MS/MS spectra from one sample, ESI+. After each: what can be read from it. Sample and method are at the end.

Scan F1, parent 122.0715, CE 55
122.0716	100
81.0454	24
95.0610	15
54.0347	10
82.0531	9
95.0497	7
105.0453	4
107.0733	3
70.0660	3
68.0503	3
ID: Ion formula C6H8N3+; adduct and structure open. tR 15.5 min.
Annotated peaks: m/z 122.0716 precursor | m/z 105.0453 C6H5N2+ | m/z 95.0610 C5H7N2+ | m/z 81.0454 C4H5N2+ | m/z 68.0503 C4H6N+ | m/z 54.0347 C3H4N+

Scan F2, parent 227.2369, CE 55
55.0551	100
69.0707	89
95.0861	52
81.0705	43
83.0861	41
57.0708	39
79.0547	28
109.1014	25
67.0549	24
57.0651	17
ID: Likely formula C15H30O ([M+H]+, ion C15H31O+). tR 15.5 min.
Annotated peaks: m/z 109.1014 C8H13+ | m/z 95.0861 C7H11+ | m/z 83.0861 C6H11+ | m/z 81.0705 C6H9+ | m/z 69.0707 C5H9+ | m/z 67.0549 C5H7+ | m/z 57.0708 C4H9+ | m/z 55.0551 C4H7+

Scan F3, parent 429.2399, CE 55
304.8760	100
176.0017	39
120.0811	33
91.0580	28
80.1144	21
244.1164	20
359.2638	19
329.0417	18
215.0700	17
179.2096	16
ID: Unknown. tR 15.5 min.

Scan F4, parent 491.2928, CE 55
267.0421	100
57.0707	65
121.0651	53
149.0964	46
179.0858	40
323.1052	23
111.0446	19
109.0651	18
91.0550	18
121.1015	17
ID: Likely formula C28H43O5P ([M+H]+, ion C28H44O5P+). tR 15.6 min.
Annotated peaks: m/z 323.1052 C16H20O5P+ | m/z 267.0421 C12H12O5P+ | m/z 179.0858 C14H11+ | m/z 149.0964 C10H13O+ | m/z 121.1015 C9H13+ | m/z 121.0651 C8H9O+ | m/z 111.0446 C6H7O2+ | m/z 109.0651 C7H9O+ | m/z 91.0550 C7H7+ | m/z 57.0707 C4H9+

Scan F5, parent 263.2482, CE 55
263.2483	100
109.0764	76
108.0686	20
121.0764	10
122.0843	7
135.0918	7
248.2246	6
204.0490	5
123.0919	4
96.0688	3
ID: Ion formula probably C17H31N2+. tR 15.7 min.
Annotated peaks: m/z 263.2483 precursor | m/z 135.0918 C8H11N2+ | m/z 123.0919 C7H11N2+ | m/z 121.0764 C7H9N2+ | m/z 109.0764 C6H9N2+ | m/z 108.0686 C6H8N2+•

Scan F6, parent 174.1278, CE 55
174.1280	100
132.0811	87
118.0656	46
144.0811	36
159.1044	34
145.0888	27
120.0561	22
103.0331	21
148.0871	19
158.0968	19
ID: Ion formula C12H16N+; adduct and structure open. tR 15.7 min.
Annotated peaks: m/z 174.1280 precursor | m/z 159.1044 C11H13N+• | m/z 158.0968 C11H12N+ | m/z 145.0888 C10H11N+• | m/z 144.0811 C10H10N+ | m/z 132.0811 C9H10N+ | m/z 118.0656 C8H8N+
Candidates for C12H15N [M+H]+, with the chance of each: 2,2,4-Trimethyl-1,2-dihydroquinoline, CC1=CC(C)(C)Nc2ccccc21: 26% | 1,3,3-trimethyl-2-methylideneindole, C=C1N(C)c2ccccc2C1(C)C: 7% | 2,3,3a,4,5,6-hexahydro-1H-benzo[de]quinoline, c1cc2c3c(c1)NCCC3CCC2: 3% | none of these: 64%

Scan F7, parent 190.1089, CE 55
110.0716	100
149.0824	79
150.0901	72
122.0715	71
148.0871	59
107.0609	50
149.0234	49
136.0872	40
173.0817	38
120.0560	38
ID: Ion formula C9H12N5+; adduct and structure open. tR 15.7 min.
Annotated peaks: m/z 150.0901 C7H10N4+• | m/z 149.0824 C7H9N4+ | m/z 148.0871 C8H10N3+ | m/z 136.0872 C7H10N3+ | m/z 122.0715 C6H8N3+ | m/z 120.0560 C6H6N3+ | m/z 110.0716 C5H8N3+ | m/z 107.0609 C6H7N2+

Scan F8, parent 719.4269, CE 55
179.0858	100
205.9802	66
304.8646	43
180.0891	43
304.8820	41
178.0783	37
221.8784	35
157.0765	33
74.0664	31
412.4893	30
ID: Unassigned. tR 15.8 min.

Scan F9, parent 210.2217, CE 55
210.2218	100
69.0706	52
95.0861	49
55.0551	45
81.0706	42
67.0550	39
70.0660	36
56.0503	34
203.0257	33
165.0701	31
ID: Ion formula C14H28N+; adduct and structure open. tR 15.9 min.
Annotated peaks: m/z 210.2218 precursor | m/z 95.0861 C7H11+ | m/z 81.0706 C6H9+ | m/z 70.0660 C4H8N+ | m/z 69.0706 C5H9+ | m/z 67.0550 C5H7+ | m/z 56.0503 C3H6N+ | m/z 55.0551 C4H7+

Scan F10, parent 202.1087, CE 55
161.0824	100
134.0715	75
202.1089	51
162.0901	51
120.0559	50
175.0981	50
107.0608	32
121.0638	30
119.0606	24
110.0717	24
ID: Ion formula C10H12N5+; adduct and structure open. tR 15.9 min.
Annotated peaks: m/z 202.1089 precursor | m/z 175.0981 C9H11N4+ | m/z 162.0901 C8H10N4+• | m/z 161.0824 C8H9N4+ | m/z 134.0715 C7H8N3+ | m/z 121.0638 C6H7N3+• | m/z 120.0559 C6H6N3+ | m/z 119.0606 C7H7N2+ | m/z 110.0717 C5H8N3+ | m/z 107.0608 C6H7N2+

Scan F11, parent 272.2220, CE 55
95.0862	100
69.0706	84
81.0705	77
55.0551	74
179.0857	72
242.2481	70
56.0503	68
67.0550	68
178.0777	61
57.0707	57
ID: Ion formula C15H30NO3+; adduct and structure open. tR 15.9 min.
Annotated peaks: m/z 95.0862 C7H11+ | m/z 81.0705 C6H9+ | m/z 69.0706 C5H9+ | m/z 67.0550 C5H7+ | m/z 57.0707 C4H9+ | m/z 56.0503 C3H6N+ | m/z 55.0551 C4H7+

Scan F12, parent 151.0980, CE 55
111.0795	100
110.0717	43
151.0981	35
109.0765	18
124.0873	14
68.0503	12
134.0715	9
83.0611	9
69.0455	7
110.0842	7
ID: Ion formula C7H11N4+; adduct and structure open. tR 16.0 min.
Annotated peaks: m/z 151.0981 precursor | m/z 134.0715 C7H8N3+ | m/z 124.0873 C6H10N3+ | m/z 110.0717 C5H8N3+ | m/z 109.0765 C6H9N2+ | m/z 83.0611 C4H7N2+ | m/z 69.0455 C3H5N2+ | m/z 68.0503 C4H6N+

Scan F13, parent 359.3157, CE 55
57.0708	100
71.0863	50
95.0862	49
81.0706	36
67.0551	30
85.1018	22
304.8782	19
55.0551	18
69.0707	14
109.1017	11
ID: Lipid MG 18:0 (C21H42O4, [M+H]+), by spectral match. Compound class: monoacylglycerol. tR 16.0 min.
Annotated peaks: m/z 109.1017 C8H13+ | m/z 95.0862 C7H11+ | m/z 85.1018 C6H13+ | m/z 81.0706 C6H9+ | m/z 71.0863 C5H11+ | m/z 69.0707 C5H9+ | m/z 67.0551 C5H7+ | m/z 57.0708 C4H9+ | m/z 55.0551 C4H7+

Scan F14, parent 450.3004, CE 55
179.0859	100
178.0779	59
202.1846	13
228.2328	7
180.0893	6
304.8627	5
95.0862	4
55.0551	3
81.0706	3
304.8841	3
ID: Ion formula C29H40NO3+; adduct and structure open. Likely class: Fluorenes. tR 16.0 min.
Annotated peaks: m/z 228.2328 C14H30NO+ | m/z 179.0859 C14H11+ | m/z 178.0779 C14H10+• | m/z 95.0862 C7H11+

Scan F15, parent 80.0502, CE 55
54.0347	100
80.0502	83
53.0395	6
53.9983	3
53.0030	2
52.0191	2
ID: Not annotated. tR 16.0 min.

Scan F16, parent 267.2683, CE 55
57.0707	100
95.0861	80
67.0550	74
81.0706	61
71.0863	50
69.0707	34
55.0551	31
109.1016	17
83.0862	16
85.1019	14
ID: Ion formula C18H35O+; adduct and structure open. Likely class: Fatty Acyls. tR 16.0 min.
Annotated peaks: m/z 109.1016 C8H13+ | m/z 95.0861 C7H11+ | m/z 85.1019 C6H13+ | m/z 83.0862 C6H11+ | m/z 81.0706 C6H9+ | m/z 71.0863 C5H11+ | m/z 69.0707 C5H9+ | m/z 67.0550 C5H7+ | m/z 57.0707 C4H9+ | m/z 55.0551 C4H7+

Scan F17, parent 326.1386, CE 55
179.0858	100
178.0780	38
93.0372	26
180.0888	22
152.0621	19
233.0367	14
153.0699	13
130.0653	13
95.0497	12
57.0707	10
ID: Ion formula C19H20NO4+; adduct and structure open. tR 16.1 min.
Annotated peaks: m/z 179.0858 C14H11+ | m/z 178.0780 C14H10+• | m/z 153.0699 C12H9+ | m/z 152.0621 C12H8+• | m/z 130.0653 C9H8N+ | m/z 95.0497 C6H7O+ | m/z 57.0707 C4H9+

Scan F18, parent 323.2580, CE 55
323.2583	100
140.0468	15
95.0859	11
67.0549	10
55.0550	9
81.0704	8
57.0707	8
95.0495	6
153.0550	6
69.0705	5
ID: Likely formula C20H34O3 ([M+H]+, ion C20H35O3+). Likely class: Pyrans. tR 16.3 min.
Annotated peaks: m/z 323.2583 precursor | m/z 153.0550 C8H9O3+ | m/z 140.0468 C7H8O3+• | m/z 95.0859 C7H11+ | m/z 95.0495 C6H7O+ | m/z 81.0704 C6H9+ | m/z 69.0705 C5H9+ | m/z 67.0549 C5H7+ | m/z 57.0707 C4H9+ | m/z 55.0550 C4H7+
Candidates for C20H34O3 [M+H]+, with the chance of each: CCCCCCCCCCCCCCc1oc(=O)cc(O)c1C (in silico): 12% | CCCCCCCCCCCCCCc1cc(OC)cc(=O)o1 (in silico): 5% | 3,4-dioctylfuran-2,5-dione, CCCCCCCCC1=C(CCCCCCCC)C(=O)OC1=O: 4% | 4-hydroxy-6-pentadecylpyran-2-one, CCCCCCCCCCCCCCCc1cc(O)cc(=O)o1: 3% | none of these: 76%

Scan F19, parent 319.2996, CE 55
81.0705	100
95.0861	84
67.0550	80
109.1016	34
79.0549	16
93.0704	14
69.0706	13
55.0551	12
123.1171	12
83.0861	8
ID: Ion formula C22H39O+; adduct and structure open. Likely class: Fatty Acyls. tR 16.3 min.
Annotated peaks: m/z 123.1171 C9H15+ | m/z 109.1016 C8H13+ | m/z 95.0861 C7H11+ | m/z 93.0704 C7H9+ | m/z 83.0861 C6H11+ | m/z 81.0705 C6H9+ | m/z 79.0549 C6H7+ | m/z 69.0706 C5H9+ | m/z 67.0550 C5H7+ | m/z 55.0551 C4H7+

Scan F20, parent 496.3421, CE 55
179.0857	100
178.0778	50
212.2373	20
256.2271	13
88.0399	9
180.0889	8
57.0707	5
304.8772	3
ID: Ion formula C31H46NO4+; adduct and structure open. tR 16.4 min.
Annotated peaks: m/z 212.2373 C14H30N+ | m/z 179.0857 C14H11+ | m/z 178.0778 C14H10+• | m/z 88.0399 C3H6NO2+ | m/z 57.0707 C4H9+

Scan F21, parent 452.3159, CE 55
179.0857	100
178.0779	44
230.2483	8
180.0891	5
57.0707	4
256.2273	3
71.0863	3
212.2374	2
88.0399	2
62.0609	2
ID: Ion formula C29H42NO3+; adduct and structure open. Likely class: Fluorenes. tR 16.4 min.
Annotated peaks: m/z 230.2483 C14H32NO+ | m/z 179.0857 C14H11+ | m/z 178.0779 C14H10+• | m/z 57.0707 C4H9+

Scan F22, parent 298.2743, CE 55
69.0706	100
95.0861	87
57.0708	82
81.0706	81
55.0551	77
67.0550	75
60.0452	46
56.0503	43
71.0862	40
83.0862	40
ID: Ion formula C18H36NO2+; adduct and structure open. tR 16.4 min.
Annotated peaks: m/z 95.0861 C7H11+ | m/z 83.0862 C6H11+ | m/z 81.0706 C6H9+ | m/z 71.0862 C5H11+ | m/z 69.0706 C5H9+ | m/z 67.0550 C5H7+ | m/z 57.0708 C4H9+ | m/z 55.0551 C4H7+

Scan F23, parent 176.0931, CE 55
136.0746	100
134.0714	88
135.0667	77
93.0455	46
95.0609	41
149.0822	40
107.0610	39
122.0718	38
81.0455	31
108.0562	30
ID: Ion formula C8H10N5+; adduct and structure open. tR 16.4 min.
Annotated peaks: m/z 149.0822 C7H9N4+ | m/z 136.0746 C6H8N4+• | m/z 135.0667 C6H7N4+ | m/z 134.0714 C7H8N3+ | m/z 122.0718 C6H8N3+ | m/z 108.0562 C5H6N3+ | m/z 107.0610 C6H7N2+ | m/z 95.0609 C5H7N2+ | m/z 93.0455 C5H5N2+ | m/z 81.0455 C4H5N2+

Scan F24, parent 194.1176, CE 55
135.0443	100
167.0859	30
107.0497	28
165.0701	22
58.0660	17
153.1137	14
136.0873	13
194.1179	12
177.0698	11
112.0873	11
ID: Ion formula C11H16NO2+; adduct and structure open. tR 16.5 min.
Annotated peaks: m/z 194.1179 precursor | m/z 135.0443 C8H7O2+ | m/z 107.0497 C7H7O+ | m/z 58.0660 C3H8N+

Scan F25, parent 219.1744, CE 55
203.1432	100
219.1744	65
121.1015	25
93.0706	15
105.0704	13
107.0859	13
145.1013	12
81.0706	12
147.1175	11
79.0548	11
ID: Ion formula C15H23O+; adduct and structure open. tR 16.5 min.
Annotated peaks: m/z 219.1744 precursor | m/z 203.1432 C14H19O+ | m/z 147.1175 C11H15+ | m/z 145.1013 C11H13+ | m/z 121.1015 C9H13+ | m/z 107.0859 C8H11+ | m/z 105.0704 C8H9+ | m/z 93.0706 C7H9+ | m/z 81.0706 C6H9+ | m/z 79.0548 C6H7+
Candidates for C15H24O2 [M+H-H2O]+, with the chance of each: 3,5-Di-tert-butyl-4-hydroxybenzyl alcohol, CC(C)(C)c1cc(CO)cc(C(C)(C)C)c1O: 30% | none of these: 70%

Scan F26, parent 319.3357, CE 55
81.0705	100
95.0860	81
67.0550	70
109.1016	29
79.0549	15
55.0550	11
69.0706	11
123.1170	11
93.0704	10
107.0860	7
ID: Ion formula C23H43+; adduct and structure open. tR 16.5 min.
Annotated peaks: m/z 123.1170 C9H15+ | m/z 109.1016 C8H13+ | m/z 107.0860 C8H11+ | m/z 95.0860 C7H11+ | m/z 93.0704 C7H9+ | m/z 81.0705 C6H9+ | m/z 79.0549 C6H7+ | m/z 69.0706 C5H9+ | m/z 67.0550 C5H7+ | m/z 55.0550 C4H7+

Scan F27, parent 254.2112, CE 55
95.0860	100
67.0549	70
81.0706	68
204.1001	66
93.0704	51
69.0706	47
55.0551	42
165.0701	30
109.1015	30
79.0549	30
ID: Ion formula C15H28NO2+; adduct and structure open. tR 16.6 min.
Annotated peaks: m/z 109.1015 C8H13+ | m/z 95.0860 C7H11+ | m/z 93.0704 C7H9+ | m/z 81.0706 C6H9+ | m/z 79.0549 C6H7+ | m/z 69.0706 C5H9+ | m/z 67.0549 C5H7+ | m/z 55.0551 C4H7+

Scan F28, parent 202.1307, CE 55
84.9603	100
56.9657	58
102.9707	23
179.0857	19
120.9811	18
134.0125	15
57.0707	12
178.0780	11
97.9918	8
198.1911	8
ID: No annotation. tR 16.7 min.

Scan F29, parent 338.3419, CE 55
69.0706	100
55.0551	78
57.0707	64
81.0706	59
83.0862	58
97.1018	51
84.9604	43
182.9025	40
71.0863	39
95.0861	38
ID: [M+H]+ of FA 22:1 amide, C22H43NO. tR 16.9 min.
Annotated peaks: m/z 97.1018 C7H13+ | m/z 95.0861 C7H11+ | m/z 83.0862 C6H11+ | m/z 81.0706 C6H9+ | m/z 71.0863 C5H11+ | m/z 69.0706 C5H9+ | m/z 57.0707 C4H9+ | m/z 55.0551 C4H7+

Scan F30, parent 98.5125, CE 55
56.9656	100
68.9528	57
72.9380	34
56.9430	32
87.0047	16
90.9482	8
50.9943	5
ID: Unassigned. tR 17.3 min.

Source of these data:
Organism: Bacteroides fragilis
Instrument: Thermo Q-Exactive HF
Run details: material: microbial cells; time: 24 h; strain: ATCC 25285; method: Fmoc-derivatization-LC-HRMS; treatment: 13C-labelled inulin tracer; sample source: Bacteroides fragilis cells
Project: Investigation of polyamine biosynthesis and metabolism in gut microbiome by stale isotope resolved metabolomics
